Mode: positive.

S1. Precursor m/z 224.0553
155.9747(6)
162.0550(100) C9H8NO2+ (loss of CH2O3)
163.0583(10)
179.1181(4)
200.9727(4)
-> Composition C10H10NO5+; not identified further. Another ion of the same compound would help confirm this. Estimated probability 0.97. Elutes at 33 s.

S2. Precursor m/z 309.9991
55.0447(4)
62.9087(5)
65.0023(5) C4HO+
67.0099(5)
184.0370(26) C9H7NNaO2+ (loss of CH2O5S)
185.0407(6)
193.0905(5)
193.8889(7)
214.0997(6)
230.0423(100) C10H9NNaO4+ (loss of SO3)
230.1177(7)
231.0459(14)
263.9933(14) C9H7NNaO5S+ (loss of CH2O2)
309.9993(21) C10H9NNaO7S+ (precursor)
-> Ion C10H9NNaO7S+, likely [M+Na]+ of C10H9NO7S; structure open. Another ion of the same compound would help confirm this. Estimated probability 0.91. Elutes at 73 s.

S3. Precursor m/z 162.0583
69.0338(7) C4H5O+ (loss of C2H7NOS)
70.0654(6) C4H8N+ (loss of C2H4O2S)
73.0109(6) C3H5S+ (loss of C3H7NO2)
74.0061(11) C2H4NS+ (loss of C4H8O2)
74.0603(7) C3H8NO+ (loss of C3H4OS)
85.0285(15) C4H5O2+ (loss of C2H7NS)
102.0550(10) C4H8NO2+ (loss of C2H4S)
116.0530(100) C5H10NS+ (loss of CH2O2)
117.0564(5)
120.0116(47) C3H6NO2S+ (loss of C3H6)
120.0657(6)
126.0552(5) C6H8NO2+ (loss of H4S)
144.0657(18)
145.0320(12) C6H9O2S+ (loss of NH3)
162.0584(70) C6H12NO2S+ (precursor)
-> Ion C6H12NO2S+, likely [M+H]+ of C6H11NO2S; structure open. Estimated probability 0.84. Elutes at 21 s.
Structure candidates for C6H11NO2S [M+H]+, most likely first: 0.32 S-allyl-L-cysteine, C=CCSCC(N)C(=O)O | 0.04 6-methylthiomorpholine-3-carboxylic acid, CC1CNC(C(=O)O)CS1 | 0.64 other

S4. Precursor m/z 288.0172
162.0549(57) C9H8NO2+ (loss of CH2O5S)
163.0582(5)
242.0117(100) C9H8NO5S+ (loss of CH2O2)
243.0153(11)
270.0065(10) C10H8NO6S+ (loss of H2O)
-> Ion C10H10NO7S+, likely [M+H]+ of C10H9NO7S; structure open. Estimated probability 0.96. Elutes at 73 s.
Structure candidates for C10H9NO7S [M+H]+, most likely first: 0.11 O=C(O)CC1C(=O)Nc2ccc(OS(=O)(=O)O)cc21 (in silico) | 0.89 other

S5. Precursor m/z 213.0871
55.0547(4) C4H7+ (loss of C5H6N2O4)
70.0654(20) C4H8N+ (loss of C5H5NO4)
72.0811(48) C4H10N+ (loss of C5H3NO4)
84.0809(6) C5H10N+ (loss of C4H3NO4)
88.0757(7) C4H10NO+ (loss of C5H3NO3)
110.0603(4) C6H8NO+ (loss of C3H5NO3)
113.9639(6)
116.0708(100) C5H10NO2+ (loss of C4H3NO2)
125.0712(39) C6H9N2O+ (loss of C3H4O3)
128.9510(4)
149.0599(6)
153.0659(14) C7H9N2O2+ (loss of C2H4O2)
166.0867(7)
168.1132(5)
195.0769(52) C9H11N2O3+ (loss of H2O)
196.0803(6)
213.0873(12) C9H13N2O4+ (precursor)
-> Ion C9H13N2O4+, likely [M+H]+ of C9H12N2O4; structure open. Estimated probability 0.90. Elutes at 27 s.
Structure candidates for C9H12N2O4 [M+H]+, most likely first: 0.12 O=C(O)CC1NC(=O)C2CCCN2C1=O | 0.88 other
